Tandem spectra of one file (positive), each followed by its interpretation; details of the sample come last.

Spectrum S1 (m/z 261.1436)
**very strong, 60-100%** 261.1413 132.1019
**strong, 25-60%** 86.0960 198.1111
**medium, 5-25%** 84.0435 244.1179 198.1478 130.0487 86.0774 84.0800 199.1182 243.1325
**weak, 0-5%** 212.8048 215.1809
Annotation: Formula C11H20N2O5, ion [M+H]+. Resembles gamma-Glutamylleucine (CC(C)CC(NC(=O)CCC(N)C(=O)O)C(=O)O) but not peak for peak; possibly an isomer. RT = 0.9 min.
Peak assignments: 84.0435: C4H6NO+; 86.0960: C5H12N+; 130.0487: C5H8NO3+; 132.1019: C6H14NO2+; 198.1111: C10H16NO3+ (loss of CH5NO2); 243.1325: C11H19N2O4+ (loss of H2O); 244.1179: C11H18NO5+ (loss of NH3); 261.1413: C11H21N2O5+ precursor

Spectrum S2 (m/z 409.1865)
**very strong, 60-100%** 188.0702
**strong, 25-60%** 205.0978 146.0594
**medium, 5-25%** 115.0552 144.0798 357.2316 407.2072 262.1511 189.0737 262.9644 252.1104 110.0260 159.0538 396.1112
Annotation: Ion formula C22H25N4O4+; adduct and structure open. Confidence 0.97. RT = 0.9 min.
Peak assignments: 144.0798: C10H10N+; 146.0594: C9H8NO+; 159.0538: C9H7N2O+; 188.0702: C11H10NO2+

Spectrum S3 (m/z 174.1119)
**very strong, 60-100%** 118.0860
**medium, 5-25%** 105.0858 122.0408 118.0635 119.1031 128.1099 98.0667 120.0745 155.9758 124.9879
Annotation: Ion C8H16NO3+, likely [M+H]+ of C8H15NO3; structure open. Likely class: Carboxylic acids and derivatives. Confidence 0.99. RT = 1.9 min.
Peak assignments: 118.0860: C5H12NO2+ (loss of C3H4O)

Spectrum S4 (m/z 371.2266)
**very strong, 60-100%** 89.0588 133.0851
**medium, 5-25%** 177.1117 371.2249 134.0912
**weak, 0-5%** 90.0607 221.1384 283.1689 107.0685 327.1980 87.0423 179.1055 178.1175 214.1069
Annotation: C16H34O9, seen as [M+H]+; assigned to Octaethylene glycol, OCCOCCOCCOCCOCCOCCOCCOCCO. Confidence 0.91. RT = 2.4 min.
Chance of each structure for C16H34O9 [M+H]+: Octaethylene glycol, OCCOCCOCCOCCOCCOCCOCCOCCO (0.91); something else (0.09)
Peak assignments: 89.0588: C4H9O2+ (*CCOCCO); 133.0851: C6H13O3+ (*CCOCCOCCO); 177.1117: C8H17O4+ (*CCOCCOCCOCCO); 221.1384: C10H21O5+ (*CCOCCOCCOCCOCCO); 371.2249: C16H35O9+ precursor

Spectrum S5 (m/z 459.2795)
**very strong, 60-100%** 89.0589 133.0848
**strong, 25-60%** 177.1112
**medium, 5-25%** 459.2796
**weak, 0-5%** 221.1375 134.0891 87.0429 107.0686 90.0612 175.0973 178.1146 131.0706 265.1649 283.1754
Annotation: C20H42O11, [M+H]+: decaethylene glycol or an isomer (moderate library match). OCCOCCOCCOCCOCCOCCOCCOCCOCCOCCO. RT = 2.5 min.
Peak assignments: 87.0429: C4H7O2+; 89.0589: C4H9O2+; 131.0706: C6H11O3+; 133.0848: C6H13O3+; 177.1112: C8H17O4+; 221.1375: C10H21O5+; 283.1754: C12H27O7+; 459.2796: C20H43O11+ precursor

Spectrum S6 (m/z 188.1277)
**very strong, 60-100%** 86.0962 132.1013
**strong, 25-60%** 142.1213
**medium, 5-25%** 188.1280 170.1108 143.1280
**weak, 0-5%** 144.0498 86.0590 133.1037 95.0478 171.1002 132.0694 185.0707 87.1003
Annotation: Ion C9H18NO3+, likely [M+H]+ of C9H17NO3; structure open. Confidence 0.96. RT = 2.6 min.
Chance of each structure for C9H17NO3 [M+H]+: 4-methyl-2-(propanoylamino)pentanoic acid, CCC(=O)NC(CC(C)C)C(=O)O (0.21); something else (0.79)
Peak assignments: 86.0590: C4H8NO+; 86.0962: C5H12N+; 132.1013: C6H14NO2+ (loss of C3H4O); 142.1213: C8H16NO+ (loss of CH2O2); 188.1280: C9H18NO3+ precursor

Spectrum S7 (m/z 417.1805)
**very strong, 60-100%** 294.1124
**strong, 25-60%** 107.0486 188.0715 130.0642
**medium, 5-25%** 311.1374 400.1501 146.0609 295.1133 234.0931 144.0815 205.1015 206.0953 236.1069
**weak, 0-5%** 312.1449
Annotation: Ion C25H25N2O4+, likely [M+H]+ of C25H24N2O4; structure open. Confidence 0.95. RT = 2.8 min.
Peak assignments: 107.0486: C7H7O+; 130.0642: C9H8N+; 206.0953: C15H12N+; 236.1069: C16H14NO+; 294.1124: C18H16NO3+; 311.1374: C18H19N2O3+

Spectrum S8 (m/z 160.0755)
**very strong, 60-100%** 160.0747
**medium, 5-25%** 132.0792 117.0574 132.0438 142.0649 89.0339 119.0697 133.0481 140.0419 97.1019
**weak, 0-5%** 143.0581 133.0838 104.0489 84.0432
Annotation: Ion C10H10NO+, likely [M+H]+ of C10H9NO; structure open. Confidence 0.92. RT = 2.9 min.
Peak assignments: 84.0432: C4H6NO+ (loss of C6H4); 104.0489: C7H6N+ (loss of C3H4O); 117.0574: C8H7N+•; 132.0438: C8H6NO+ (loss of C2H4); 132.0792: C9H10N+ (loss of CO); 142.0649: C10H8N+ (loss of H2O); 160.0747: C10H10NO+ precursor

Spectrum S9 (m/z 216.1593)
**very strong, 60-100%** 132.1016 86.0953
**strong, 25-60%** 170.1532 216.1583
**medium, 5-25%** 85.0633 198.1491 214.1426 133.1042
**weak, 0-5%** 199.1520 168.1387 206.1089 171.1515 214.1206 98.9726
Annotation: Ion C11H22NO3+, likely [M+H]+ of C11H21NO3; structure open. Confidence 0.97. RT = 3.0 min.
Chance of each structure for C11H21NO3 [M+H]+: 4-methyl-2-(3-methylbutanoylamino)pentanoic acid, CC(C)CC(=O)NC(CC(C)C)C(=O)O (in silico) (0.05); 4-methyl-2-(2-methylbutanoylamino)pentanoic acid, CCC(C)C(=O)NC(CC(C)C)C(=O)O (0.05); something else (0.90)
Peak assignments: 86.0953: C5H12N+; 132.1016: C6H14NO2+ (loss of C5H8O); 170.1532: C10H20NO+ (loss of CH2O2); 216.1583: C11H22NO3+ precursor

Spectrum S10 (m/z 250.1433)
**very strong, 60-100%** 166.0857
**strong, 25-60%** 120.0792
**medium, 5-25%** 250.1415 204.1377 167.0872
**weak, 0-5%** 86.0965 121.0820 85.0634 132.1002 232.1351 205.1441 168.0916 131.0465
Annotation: 2-pentanamido-3-phenylpropanoic acid, C14H19NO3, [M+H]+, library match (level 2). SMILES CCCCC(=O)NC(Cc1ccccc1)C(=O)O. RT = 3.1 min.
Peak assignments: 86.0965: C5H12N+; 166.0857: C9H12NO2+ (*NC(Cc1ccccc1)C(=O)O); 204.1377: C13H18NO+ (loss of CH2O2); 250.1415: C14H20NO3+ precursor

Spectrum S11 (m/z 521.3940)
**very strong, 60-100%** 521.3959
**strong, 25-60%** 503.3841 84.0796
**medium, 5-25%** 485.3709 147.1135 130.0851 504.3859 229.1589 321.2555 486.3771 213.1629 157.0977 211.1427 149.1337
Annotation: Ion formula C30H53N2O5+; adduct and structure open. Likely class: Steroids and steroid derivatives. Confidence 0.99. RT = 3.2 min.
Chance of each structure for C30H52N2O5 [M+H]+: CC(CCC(=O)NCCCCC(N)C(=O)O)C1CCC2C3CC(O)C4CC(O)CCC4(C)C3CCC12C (in silico) (0.06); Lys-CDCA, CC(CCC(=O)NC(CCCCN)C(=O)O)C1CCC2C3C(O)CC4CC(O)CCC4(C)C3CCC12C (0.06); CC(CCC(=O)NCCCCC(N)C(=O)O)C1CCC2C3C(O)CC4CC(O)CCC4(C)C3CCC12C (in silico) (0.04); CC(CCC(=O)NCCCCC(N)C(=O)O)C1CCC2C3CCC4CC(O)CCC4(C)C3CC(O)C12C (0.03); something else (0.81)
Peak assignments: 84.0796: C5H10N+; 130.0851: C6H12NO2+; 211.1427: C11H19N2O2+; 213.1629: C16H21+; 229.1589: C16H21O+; 485.3709: C30H49N2O3+ (loss of 2 H2O); 503.3841: C30H51N2O4+ (loss of H2O); 521.3959: C30H53N2O5+ precursor

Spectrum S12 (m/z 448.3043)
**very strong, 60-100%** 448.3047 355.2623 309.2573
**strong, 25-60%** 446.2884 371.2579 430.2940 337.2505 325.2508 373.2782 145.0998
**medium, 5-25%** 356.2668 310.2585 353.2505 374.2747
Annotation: Ion formula C26H42NO5+; adduct and structure open. Confidence 0.94. RT = 3.4 min.
Chance of each structure for C26H41NO5 [M+H]+: 7-oxo-glycolithocholate, CC(CCC(=O)NCC(=O)O)C1CCC2C3C(=O)CC4CC(O)CCC4(C)C3CCC12C (0.05); CC(CCC(=O)NCC(=O)O)C1CCC2C3CCC4CC(O)CCC4(C)C3CC(=O)C12C (in silico) (0.05); something else (0.90)
Peak assignments: 145.0998: C11H13+; 309.2573: C23H33+; 325.2508: C23H33O+; 337.2505: C24H33O+; 355.2623: C24H35O2+ (loss of C2H7NO3); 371.2579: C24H35O3+ (loss of C2H7NO2); 430.2940: C26H40NO4+ (loss of H2O); 448.3047: C26H42NO5+ precursor

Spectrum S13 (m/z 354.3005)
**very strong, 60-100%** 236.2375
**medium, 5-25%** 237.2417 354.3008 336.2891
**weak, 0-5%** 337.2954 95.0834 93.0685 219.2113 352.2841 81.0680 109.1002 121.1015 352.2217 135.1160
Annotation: Ion C21H40NO3+, likely [M+H]+ of C21H39NO3; structure open. Confidence 0.88. RT = 3.7 min.
Peak assignments: 236.2375: C16H30N+; 336.2891: C21H38NO2+ (loss of H2O); 354.3008: C21H40NO3+ precursor

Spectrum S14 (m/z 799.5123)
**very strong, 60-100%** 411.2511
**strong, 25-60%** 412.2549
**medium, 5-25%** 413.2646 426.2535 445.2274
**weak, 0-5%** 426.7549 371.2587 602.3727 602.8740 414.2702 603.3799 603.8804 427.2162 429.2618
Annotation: Ion formula C48H72NaO8+; adduct and structure open. Likely class: Steroids and steroid derivatives. Confidence 0.99. RT = 4.0 min.
Peak assignments: 411.2511: C26H35O4+

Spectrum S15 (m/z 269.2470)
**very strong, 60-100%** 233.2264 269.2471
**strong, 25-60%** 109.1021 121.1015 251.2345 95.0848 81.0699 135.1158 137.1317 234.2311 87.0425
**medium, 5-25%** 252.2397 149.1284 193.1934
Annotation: Ion formula C17H33O2+; adduct and structure open. Confidence 0.99. RT = 4.7 min.
Peak assignments: 81.0699: C6H9+; 95.0848: C7H11+; 121.1015: C9H13+; 135.1158: C10H15+; 137.1317: C10H17+; 193.1934: C14H25+ (loss of C3H8O2); 233.2264: C17H29+ (loss of 2 H2O); 251.2345: C17H31O+ (loss of H2O); 269.2471: C17H33O2+ precursor

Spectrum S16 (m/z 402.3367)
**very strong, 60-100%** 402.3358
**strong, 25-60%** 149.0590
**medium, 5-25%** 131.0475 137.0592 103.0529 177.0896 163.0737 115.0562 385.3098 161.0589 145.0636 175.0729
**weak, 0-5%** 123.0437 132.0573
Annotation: Ion formula C26H44NO2+; adduct and structure open. Confidence 0.99. RT = 5.0 min.
Peak assignments: 103.0529: C8H7+; 123.0437: C7H7O2+; 132.0573: C9H8O+•; 137.0592: C8H9O2+; 145.0636: C10H9O+; 149.0590: C9H9O2+; 161.0589: C10H9O2+; 163.0737: C10H11O2+; 177.0896: C11H13O2+; 385.3098: C26H41O2+ (loss of NH3); 402.3358: C26H44NO2+ precursor

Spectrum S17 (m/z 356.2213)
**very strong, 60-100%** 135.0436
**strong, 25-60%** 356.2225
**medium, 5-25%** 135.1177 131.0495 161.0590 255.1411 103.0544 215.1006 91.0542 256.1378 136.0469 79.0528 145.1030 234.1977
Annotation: Ion formula C22H30NO3+; adduct and structure open. Likely class: Benzodioxoles. Confidence 0.98. RT = 5.2 min.
Peak assignments: 91.0542: C7H7+; 103.0544: C8H7+; 131.0495: C9H7O+; 135.0436: C8H7O2+; 161.0590: C10H9O2+; 356.2225: C22H30NO3+ precursor

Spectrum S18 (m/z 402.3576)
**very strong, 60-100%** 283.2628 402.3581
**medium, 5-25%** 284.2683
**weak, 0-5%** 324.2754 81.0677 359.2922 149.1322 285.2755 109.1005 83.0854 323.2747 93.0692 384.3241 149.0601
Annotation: Ion formula C23H48NO4+; adduct and structure open. Confidence 0.98. RT = 5.2 min.
Peak assignments: 283.2628: C18H35O2+; 402.3581: C23H48NO4+ precursor

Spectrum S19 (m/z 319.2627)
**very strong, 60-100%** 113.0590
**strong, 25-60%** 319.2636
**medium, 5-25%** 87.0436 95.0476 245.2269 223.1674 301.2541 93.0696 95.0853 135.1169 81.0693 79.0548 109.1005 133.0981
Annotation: Ion formula C21H35O2+; adduct and structure open. Confidence 1.00. RT = 5.6 min.
Peak assignments: 79.0548: C6H7+; 81.0693: C6H9+; 87.0436: C4H7O2+; 93.0696: C7H9+; 95.0853: C7H11+; 109.1005: C8H13+; 113.0590: C6H9O2+; 135.1169: C10H15+; 223.1674: C14H23O2+ (loss of C7H12); 319.2636: C21H35O2+ precursor

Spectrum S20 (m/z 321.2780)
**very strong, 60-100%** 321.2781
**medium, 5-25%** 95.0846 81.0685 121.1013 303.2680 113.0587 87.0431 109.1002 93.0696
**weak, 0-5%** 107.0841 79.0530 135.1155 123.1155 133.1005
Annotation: Ion formula C21H37O2+; adduct and structure open. Confidence 1.00. RT = 5.9 min.
Peak assignments: 79.0530: C6H7+; 81.0685: C6H9+; 87.0431: C4H7O2+; 93.0696: C7H9+; 95.0846: C7H11+; 107.0841: C8H11+; 109.1002: C8H13+; 113.0587: C6H9O2+; 121.1013: C9H13+; 123.1155: C9H15+; 133.1005: C10H13+; 135.1155: C10H15+; 303.2680: C21H35O+ (loss of H2O); 321.2781: C21H37O2+ precursor

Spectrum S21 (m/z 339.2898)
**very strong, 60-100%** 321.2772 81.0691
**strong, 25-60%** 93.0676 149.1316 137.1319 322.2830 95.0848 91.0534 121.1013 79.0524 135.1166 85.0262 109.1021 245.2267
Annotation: Ion formula C21H39O3+; adduct and structure open. Confidence 0.91. RT = 5.9 min.
Peak assignments: 81.0691: C6H9+; 91.0534: C7H7+; 95.0848: C7H11+; 121.1013: C9H13+; 135.1166: C10H15+; 137.1319: C10H17+; 149.1316: C11H17+; 321.2772: C21H37O2+ (loss of H2O)

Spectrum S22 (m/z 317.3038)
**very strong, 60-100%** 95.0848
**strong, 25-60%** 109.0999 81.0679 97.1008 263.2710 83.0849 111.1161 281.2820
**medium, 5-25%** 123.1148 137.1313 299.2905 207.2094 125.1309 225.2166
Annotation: Ion C19H41O3+, likely [M+H]+ of C19H40O3; structure open. Confidence 0.96. RT = 6.1 min.
Peak assignments: 83.0849: C6H11+; 95.0848: C7H11+; 97.1008: C7H13+; 109.0999: C8H13+; 111.1161: C8H15+; 137.1313: C10H17+; 263.2710: C19H35+ (loss of 3 H2O); 281.2820: C19H37O+ (loss of 2 H2O)

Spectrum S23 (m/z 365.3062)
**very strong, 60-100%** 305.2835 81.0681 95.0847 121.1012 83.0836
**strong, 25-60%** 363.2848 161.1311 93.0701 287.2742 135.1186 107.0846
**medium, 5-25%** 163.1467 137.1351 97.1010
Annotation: Ion formula C23H41O3+; adduct and structure open. Confidence 1.00. RT = 6.5 min.
Peak assignments: 93.0701: C7H9+; 95.0847: C7H11+; 97.1010: C7H13+; 107.0846: C8H11+; 121.1012: C9H13+; 161.1311: C12H17+; 163.1467: C12H19+; 305.2835: C21H37O+ (loss of C2H4O2)

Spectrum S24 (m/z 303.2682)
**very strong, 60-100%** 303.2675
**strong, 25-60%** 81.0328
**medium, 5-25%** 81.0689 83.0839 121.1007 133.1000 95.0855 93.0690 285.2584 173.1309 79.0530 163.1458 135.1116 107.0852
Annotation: Ion formula C21H35O+; adduct and structure open. Confidence 1.00. RT = 6.5 min.
Chance of each structure for C21H34O [M+H]+: 2-[(8Z,11Z)-heptadeca-8,11-dienyl]furan, CCCCCC=CCC=CCCCCCCCc1ccco1 (0.11); something else (0.89)
Peak assignments: 79.0530: C6H7+; 81.0328: C5H5O+; 81.0689: C6H9+; 93.0690: C7H9+; 95.0855: C7H11+; 107.0852: C8H11+; 121.1007: C9H13+; 133.1000: C10H13+; 173.1309: C13H17+; 303.2675: C21H35O+ precursor

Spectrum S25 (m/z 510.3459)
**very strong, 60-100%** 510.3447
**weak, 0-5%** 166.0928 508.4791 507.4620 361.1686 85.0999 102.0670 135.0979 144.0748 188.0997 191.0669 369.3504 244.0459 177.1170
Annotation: Unknown. RT = 7.8 min

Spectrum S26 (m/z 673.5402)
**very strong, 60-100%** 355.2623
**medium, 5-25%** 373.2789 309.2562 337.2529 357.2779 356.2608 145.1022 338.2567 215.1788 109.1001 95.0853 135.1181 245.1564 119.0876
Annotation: Ion formula C42H73O6+; adduct and structure open. Likely class: Steroids and steroid derivatives. Confidence 0.96. RT = 8.3 min.
Peak assignments: 95.0853: C7H11+; 109.1001: C8H13+; 215.1788: C16H23+; 309.2562: C23H33+; 337.2529: C24H33O+; 355.2623: C24H35O2+; 357.2779: C24H37O2+

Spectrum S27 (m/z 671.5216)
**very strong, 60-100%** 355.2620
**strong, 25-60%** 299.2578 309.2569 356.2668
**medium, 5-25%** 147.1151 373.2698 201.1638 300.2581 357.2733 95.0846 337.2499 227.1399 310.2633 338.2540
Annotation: Ion C42H71O6+, likely [M+H]+ of C42H70O6; structure open. Confidence 0.92. RT = 8.3 min.
Peak assignments: 95.0846: C7H11+; 201.1638: C15H21+; 299.2578: C18H35O3+; 309.2569: C23H33+; 310.2633: C23H34+•; 337.2499: C24H33O+; 355.2620: C24H35O2+

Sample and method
Source: Homo sapiens
MS platform: maXis
Method: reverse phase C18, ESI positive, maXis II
Clinical group: liver cirrhosis
Material: feces
Extract: methanol-water (1:1)
Data set: twin study
Accession: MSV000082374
